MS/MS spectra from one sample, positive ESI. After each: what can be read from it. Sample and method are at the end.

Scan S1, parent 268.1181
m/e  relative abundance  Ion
70.0655  15  C4H8N+
83.0493  15  C5H7O+
87.0441  12  C4H7O2+
101.0599  43  C5H9O2+
122.0716  37
123.0795  26
124.0872  22
134.0968  24  C9H12N+
151.0975  19
162.0916  15  C10H12NO+
164.1076  16  C10H14NO+
176.1074  100  C11H14NO+ loss of C2H4O4
177.1107  14
180.1022  27  C10H14NO2+ loss of C3H4O3
192.1024  59  C11H14NO2+ loss of C2H4O3
204.1024  99  C12H14NO2+ loss of CH2O2 + H2O
205.1060  13
209.1288  52
222.1129  43  C12H16NO3+ loss of CH2O2
240.1233  18  C12H18NO4+ loss of CO
250.1075  13  C13H16NO4+ loss of H2O
251.1392  16
-> The ion is C13H18NO5+. (p = 0.99). Observed at 1.3 min.

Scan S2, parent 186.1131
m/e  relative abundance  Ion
55.9350  26
81.0701  50  C6H9+
85.0650  50  C5H9O+
95.0857  50  C7H11+ loss of C2H5NO3
101.0599  21  C5H9O2+ loss of C4H7NO
105.0701  20  C8H9+ loss of CH7NO3
107.0858  29  C8H11+ loss of CH5NO3
109.0651  80  C7H9O+ loss of C2H7NO2
123.0807  74  C8H11O+ loss of CH5NO2
125.0602  20  C7H9O2+ loss of C2H7NO
126.0553  31
127.0394  20  C6H7O3+ loss of C3H9N
127.0756  21  C7H11O2+ loss of C2H5NO
133.0653  41  C9H9O+ loss of 2 H2O + NH3
140.0711  20
141.0916  35  C8H13O2+ loss of CH3NO
146.0606  21
151.0756  100  C9H11O2+ loss of H2O + NH3
163.9405  30
167.1070  22
169.0862  70  C9H13O3+ loss of NH3
186.1131  34  C9H16NO3+ (precursor)
-> The ion is C9H16NO3+. (p = 1.00). Observed at 1.3 min.

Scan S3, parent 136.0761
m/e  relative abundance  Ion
55.0185  10  C3H3O+ loss of C5H7N
59.0498  7  C3H7O+ loss of C5H3N
67.0548  13  C5H7+ loss of C3H3NO
73.0287  9
73.0652  17
81.0452  7
81.0704  20  C6H9+ loss of C2HNO
91.0543  97  C7H7+ loss of CH3NO
93.0702  15  C7H9+ loss of HNCO
94.0654  11  C6H8N+ loss of C2H2O
95.0494  8  C6H7O+ loss of C2H3N
95.0858  10
105.0699  8
109.0652  19  C7H9O+ loss of HCN
109.0763  15
110.0605  29  C6H8NO+ loss of C2H2
118.0657  15  C8H8N+ loss of H2O
119.0497  26  C8H7O+ loss of NH3
119.0609  10
120.0449  29  C7H6NO+ loss of CH4
127.0760  12
136.0761  100  C8H10NO+ (precursor)
-> The ion is C8H10NO+. Possibly formed in the source. (p = 1.00). Observed at 1.4 min.

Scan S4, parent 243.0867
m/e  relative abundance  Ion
61.0289  9  C2H5O2+
91.0543  5  C7H7+
95.0492  8  C6H7O+
109.0650  7  C7H9O+
123.0443  13  C7H7O2+
133.0288  10  C8H5O2+
137.0601  15  C8H9O2+
140.0472  60  C7H8O3+•
155.0705  100  C8H11O3+ loss of C3H4O3
156.0738  8
165.0550  16  C9H9O3+ loss of C2H6O3
179.0706  9  C10H11O3+ loss of CH2O2 + H2O
180.0421  10  C9H8O4+•
181.0499  57  C9H9O4+ loss of C2H6O2
182.0531  7
193.0502  25  C10H9O4+ loss of CH6O2
195.0659  13  C10H11O4+ loss of CH4O2
197.0815  9  C10H13O4+ loss of CH2O2
198.1130  27
207.0656  25  C11H11O4+ loss of 2 H2O
225.0762  14  C11H13O5+ loss of H2O
243.0865  13  C11H15O6+ (precursor)
-> Ion C11H15O6+, likely [M+H]+ of C11H14O6; structure open. Likely class: Organooxygen compounds. (p = 0.98). Observed at 1.4 min.
Ranked candidates for C11H14O6 [M+H]+: 2,3-dihydroxy-1-(4-hydroxy-3,5-dimethoxyphenyl)propan-1-one, COc1cc(C(=O)C(O)CO)cc(OC)c1O (48%); methyl 2-hydroxy-2-(4-hydroxy-3,5-dimethoxyphenyl)acetate, COC(=O)C(O)c1cc(OC)c(O)c(OC)c1 (4%); something else (48%)

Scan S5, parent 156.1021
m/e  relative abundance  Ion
57.0341  4
67.0547  5  C5H7+ loss of C3H7NO2
69.0703  29  C5H9+ loss of C3H5NO2
71.0496  4  C4H7O+ loss of C4H7NO
79.0545  7  C6H7+ loss of C2H7NO2
93.0700  12  C7H9+ loss of CH5NO2
95.0493  6  C6H7O+ loss of C2H7NO
95.0857  15  C7H11+ loss of CH3NO2
97.0079  4
97.0650  100  C6H9O+ loss of C2H5NO
98.0604  4
98.0686  4
99.0442  13  C5H7O2+ loss of C3H7N
106.9921  12
109.0652  4
109.1017  4
111.0807  30  C7H11O+ loss of CH3NO
111.9687  5
125.0029  13
137.0965  6
139.0758  13  C8H11O2+ loss of NH3
156.1024  17  C8H14NO2+ (precursor)
-> The ion is C8H14NO2+. (p = 1.00). Observed at 1.4 min.

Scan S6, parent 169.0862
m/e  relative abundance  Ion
55.0548  20  C4H7+
79.0545  13  C6H7+ loss of C3H6O3
81.0701  47  C6H9+ loss of C3H4O3
89.0597  19  C4H9O2+ loss of C5H4O
95.0493  12  C6H7O+ loss of C3H6O2
95.0857  28  C7H11+ loss of C2H2O3
101.0599  22  C5H9O2+ loss of C4H4O
105.0701  34  C8H9+ loss of CH2O2 + H2O
109.0651  100  C7H9O+ loss of C2H4O2
110.0603  13
110.0684  17
111.0443  37  C6H7O2+ loss of C3H6O
123.0807  67  C8H11O+ loss of CH2O2
125.0599  30  C7H9O2+ loss of C2H4O
127.0757  13  C7H11O2+ loss of C2H2O
128.0195  35
133.0652  64  C9H9O+ loss of 2 H2O
141.0551  14  C7H9O3+ loss of C2H4
151.0756  51  C9H11O2+ loss of H2O
152.0345  94
152.0709  16
169.0860  26  C9H13O3+ (precursor)
-> Ion C9H13O3+, likely [M+H]+ of C9H12O3; structure open. (p = 0.94). Observed at 1.4 min.

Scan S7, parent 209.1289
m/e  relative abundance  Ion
80.0497  3  C5H6N+
87.0442  2  C4H7O2+
95.0605  10  C5H7N2+
96.0444  2  C5H6NO+
101.0597  2  C5H9O2+
105.0337  2  C7H5O+
109.0649  2  C7H9O+
109.0763  6  C6H9N2+
109.1014  2  C8H13+
111.0807  2  C7H11O+ loss of C4H6N2O
118.0653  4  C8H8N+ loss of C3H9NO2
147.0919  6  C9H11N2+ loss of C2H6O2
149.0600  8  C9H9O2+ loss of C2H8N2
151.0755  2  C9H11O2+ loss of C2H6N2
155.1069  12  C9H15O2+ loss of C2H2N2
156.1102  3
164.0709  3  C9H10NO2+ loss of C2H7N
177.0552  2
190.1231  9
191.1183  2  C11H15N2O+ loss of H2O
192.1023  3  C11H14NO2+ loss of NH3
209.1288  100  C11H17N2O2+ (precursor)
-> The ion is C11H17N2O2+. (p = 0.94). Observed at 1.4 min.

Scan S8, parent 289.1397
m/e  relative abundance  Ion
72.0811  80  C4H10N+
84.0446  14  C4H6NO+
86.0966  6  C5H12N+
87.0442  5  C4H7O2+
90.9768  22
109.0651  5  C7H9O+
118.0866  33  C5H12NO2+
125.0603  5  C7H9O2+
130.0503  100  C5H8NO3+
142.0850  4
156.1019  6  C8H14NO2+
169.0864  7  C9H13O3+
172.0607  14  C7H10NO4+
184.0973  45  C9H14NO3+
185.1007  5
205.0977  9  C11H13N2O2+ loss of CH8O4
220.9353  14
243.1342  17  C11H19N2O4+ loss of CH2O2
255.1236  6
259.1156  16
271.1295  9  C12H19N2O5+ loss of H2O
289.1396  7  C12H21N2O6+ (precursor)
-> Ion C12H21N2O6+, likely [M+H]+ of C12H20N2O6; structure open. (p = 0.95). Observed at 1.4 min.
Ranked candidates for C12H20N2O6 [M+H]+: CC(=O)NC(CCC(=O)NC(C(=O)O)C(C)C)C(=O)O (in silico) (22%); something else (78%)

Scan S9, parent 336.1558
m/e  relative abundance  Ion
84.0811  2
188.0715  2
209.1293  2
229.0972  2
230.1291  7  C13H16N3O+
240.1145  6  C14H14N3O+ loss of C2H8O4
246.1240  21  C13H16N3O2+ loss of C3H6O3
254.1294  3
258.1239  40  C14H16N3O2+ loss of C2H6O3
259.1280  6
272.1398  6  C15H18N3O2+ loss of CH2O2 + H2O
273.1440  2
276.1346  100  C14H18N3O3+ loss of C2H4O2
277.1383  15
282.1248  5  C16H16N3O2+ loss of 3 H2O
290.1510  3
300.1346  23  C16H18N3O3+ loss of 2 H2O
301.1381  4
306.1458  5  C15H20N3O4+ loss of CH2O
318.1452  29  C16H20N3O4+ loss of H2O
319.1487  5
336.1559  25  C16H22N3O5+ (precursor)
-> Ion C16H22N3O5+, likely [M+H]+ of C16H21N3O5; structure open. (p = 0.95). Observed at 1.4 min.

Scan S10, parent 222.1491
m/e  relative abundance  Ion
55.0548  9  C4H7+
58.0657  13  C3H8N+
59.0496  2
79.0545  1
83.0494  3  C5H7O+
91.0544  4  C7H7+
93.0700  3  C7H9+
101.0599  11  C5H9O2+
119.0494  13  C8H7O+
120.0528  2
121.0651  3  C8H9O+
122.0967  48  C8H12N+
123.1001  3
135.0444  4  C8H7O2+ loss of C5H13N
136.0763  2  C8H10NO+ loss of C5H10O
163.0393  4
165.0549  7
177.9568  1
178.1231  11  C11H16NO+ loss of C2H4O
200.9726  2
207.0769  2
222.1492  100  C13H20NO2+ (precursor)
-> The ion is C13H20NO2+. (p = 0.93). Observed at 1.4 min.

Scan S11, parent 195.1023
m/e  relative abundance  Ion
58.0657  23
73.0288  43  C3H5O2+
89.0599  100
105.0701  17  C8H9+ loss of C3H6O3
107.0494  20  C7H7O+ loss of C4H8O2
107.0857  46  C8H11+ loss of C3H4O3
121.1016  22  C9H13+ loss of C2H2O3
125.0602  14  C7H9O2+ loss of C4H6O
133.0863  22
135.0444  64  C8H7O2+ loss of C3H8O
135.0807  33  C9H11O+ loss of C2H4O2
137.0602  13  C8H9O2+ loss of C3H6O
149.0966  33  C10H13O+ loss of CH2O2
149.9617  12
150.0917  15
151.0392  23  C8H7O3+ loss of C3H8
153.0915  15  C9H13O2+ loss of C2H2O
172.9781  13
177.0914  24  C11H13O2+ loss of H2O
178.0866  20
178.0943  12
195.1021  73  C11H15O3+ (precursor)
-> The ion is C11H15O3+. (p = 1.00). Observed at 1.5 min.

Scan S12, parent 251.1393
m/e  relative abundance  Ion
55.0548  6  C4H7+
82.0653  4  C5H8N+
83.0493  2  C5H7O+
84.0809  2  C5H10N+
100.0759  5  C5H10NO+
101.0599  15  C5H9O2+
106.0654  5  C7H8N+
123.0918  6  C7H11N2+
130.0867  2  C6H12NO2+
133.0764  10  C8H9N2+
134.0603  2  C8H8NO+
137.0461  1
149.1077  2  C9H13N2+
151.0868  2  C8H11N2O+
151.1231  4  C9H15N2+
152.0710  4  C8H10NO2+ loss of C5H9NO
170.0966  4  C12H12N+ loss of CH7NO3
172.1124  5  C12H14N+ loss of CH5NO3
206.1177  4  C12H16NO2+ loss of CH3NO
215.1181  3  C13H15N2O+ loss of 2 H2O
233.1286  8  C13H17N2O2+ loss of H2O
251.1393  100  C13H19N2O3+ (precursor)
-> Ion C13H19N2O3+, likely [M+H]+ of C13H18N2O3; structure open. (p = 0.74). Observed at 1.5 min.

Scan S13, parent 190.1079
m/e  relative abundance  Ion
81.0701  16  C6H9+
93.0701  4  C7H9+ loss of CH7NO4
95.0857  3
105.9632  3
109.0650  15  C7H9O+ loss of CH7NO3
111.0443  9  C6H7O2+ loss of C2H9NO2
127.0756  23  C7H11O2+ loss of CH5NO2
129.9961  4
130.0655  11
137.0601  100  C8H9O2+ loss of 2 H2O + NH3
137.0967  3
138.0634  8
144.0117  5
155.0705  45  C8H11O3+ loss of H2O + NH3
156.0741  6
173.0812  86  C8H13O4+ loss of NH3
174.0846  8
174.0914  2
190.1080  3  C8H16NO4+ (precursor)
-> The ion is C8H16NO4+. (p = 1.00). Observed at 1.5 min.

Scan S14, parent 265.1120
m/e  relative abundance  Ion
55.0547  3
70.0654  2
81.0449  4
101.0599  8
113.9640  6
122.0716  100  C6H8N3+
123.0683  2
123.0748  6
124.0874  3
144.0481  26  C6H10NOS+
166.0866  16
192.0660  2
-> The ion is C12H17N4OS+. Likely class: Diazines. (p = 1.00). Observed at 1.5 min.

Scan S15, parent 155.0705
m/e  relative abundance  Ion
55.0184  9  C3H3O+
55.0548  8  C4H7+
67.0546  25  C5H7+ loss of C3H4O3
79.0545  12  C6H7+ loss of C2H4O3
81.0701  94  C6H9+ loss of C2H2O3
82.0734  8
83.0493  23  C5H7O+ loss of C3H4O2
85.0286  14  C4H5O2+ loss of C4H6O
85.0650  11  C5H9O+ loss of C3H2O2
91.0544  10  C7H7+ loss of CH2O2 + H2O
93.0700  13  C7H9+ loss of CH2O3
95.0493  20  C6H7O+ loss of C2H4O2
95.0857  11
97.0650  18  C6H9O+ loss of C2H2O2
99.0443  14  C5H7O2+ loss of C3H4O
109.0651  55  C7H9O+ loss of CH2O2
111.0443  100  C6H7O2+ loss of C2H4O
113.9640  8
127.0757  20  C7H11O2+ loss of CO
129.0550  8  C6H9O3+ loss of C2H2
137.0602  32  C8H9O2+ loss of H2O
155.0705  40  C8H11O3+ (precursor)
-> The ion is C8H11O3+. (p = 1.00). Observed at 1.5 min.

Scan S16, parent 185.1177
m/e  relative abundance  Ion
57.0340  7  C3H5O+
79.0546  11  C6H7+
81.0701  19  C6H9+
84.9599  23
85.0650  100  C5H9O+
91.0543  9  C7H7+ loss of C3H10O3
95.0857  13  C7H11+ loss of C3H6O3
97.1014  13  C7H13+ loss of C3H4O3
107.0857  52  C8H11+ loss of C2H6O3
109.0650  63  C7H9O+ loss of C3H8O2
121.1014  27  C9H13+ loss of CH2O2 + H2O
123.0807  21  C8H11O+ loss of C2H6O2
125.0601  7  C7H9O2+ loss of C3H8O
125.0964  31  C8H13O+ loss of C2H4O2
126.0553  8
131.0860  20  C10H11+ loss of 3 H2O
139.1121  9  C9H15O+ loss of CH2O2
149.0964  29  C10H13O+ loss of 2 H2O
153.0549  10
167.0821  7
167.1069  58  C10H15O2+ loss of H2O
168.1103  7
-> The ion is C10H17O3+. (p = 0.99). Observed at 1.5 min.

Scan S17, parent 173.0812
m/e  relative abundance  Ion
55.0548  2
81.0701  37  C6H9+ loss of C2H4O4
82.0735  3
83.0494  3
85.0285  3
85.0650  5  C5H9O+ loss of C3H4O3
90.0551  3
91.0543  2
93.0700  6  C7H9+ loss of CH4O4
97.0650  3
109.0650  60  C7H9O+ loss of CH2O2 + H2O
110.0684  5
111.0443  26  C6H7O2+ loss of C2H6O2
114.0916  11
119.0494  2
127.0757  26  C7H11O2+ loss of CH2O2
137.0602  100  C8H9O2+ loss of 2 H2O
138.0634  9
139.0759  3
155.0705  19  C8H11O3+ loss of H2O
156.1022  11
173.0813  10  C8H13O4+ (precursor)
-> The ion is C8H13O4+. (p = 1.00). Observed at 1.5 min.

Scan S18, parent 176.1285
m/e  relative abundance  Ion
81.0701  12  C6H9+ loss of C2H9NO3
85.0286  4
95.0856  13  C7H11+ loss of CH7NO3
97.0649  15  C6H9O+ loss of C2H9NO2
123.0807  27  C8H11O+ loss of 2 H2O + NH3
124.0841  2
128.9511  2
141.0914  100  C8H13O2+ loss of H2O + NH3
142.0946  10
159.1017  3
-> Ion C8H18NO3+, likely [M+NH4]+ of C8H14O3; structure open. (p = 0.92). Observed at 1.5 min.

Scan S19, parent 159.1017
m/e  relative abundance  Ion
55.0184  3
55.9349  10
72.9374  9
79.0544  4
81.0701  48  C6H9+ loss of C2H6O3
85.0286  14  C4H5O2+ loss of C4H10O
90.9478  6
95.0857  40  C7H11+ loss of CH2O2 + H2O
97.0650  51  C6H9O+ loss of C2H6O2
98.0683  5
99.0806  4  C6H11O+ loss of C2H4O2
113.9640  49
123.0807  53  C8H11O+ loss of 2 H2O
124.0841  5
128.9510  18
131.9746  13
135.9457  7
141.0914  100  C8H13O2+ loss of H2O
141.9591  5
142.0947  9
144.0811  27
146.9615  4
-> Ion C8H15O3+, likely [M+H]+ of C8H14O3; structure open. (p = 0.98). Observed at 1.6 min.

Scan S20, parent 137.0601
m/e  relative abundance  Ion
67.0546  15  C5H7+ loss of C3H2O2
79.0545  17  C6H7+ loss of C2H2O2
81.0337  7  C5H5O+ loss of C3H4O
81.0701  72  C6H9+ loss of C2O2
82.0654  11
83.0494  7  C5H7O+ loss of C3H2O
91.0544  42  C7H7+ loss of CH2O2
93.0701  18  C7H9+ loss of CO2
95.0493  13  C6H7O+ loss of C2H2O
95.0857  6
97.0651  14
108.0809  8
109.0651  100  C7H9O+ loss of CO
110.0602  18
110.0683  11
110.0966  6
119.0494  18  C8H7O+ loss of H2O
120.0446  7
121.0401  21
121.0651  12
128.9510  11
137.0601  41  C8H9O2+ (precursor)
-> The ion is C8H9O2+. (p = 1.00). Observed at 1.6 min.

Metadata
Organism: Homo sapiens
Mass spectrometer: Q Exactive
Study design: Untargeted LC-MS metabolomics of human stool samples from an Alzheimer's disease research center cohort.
Material: stool
Dataset: U19 Stanford ADRC Samples
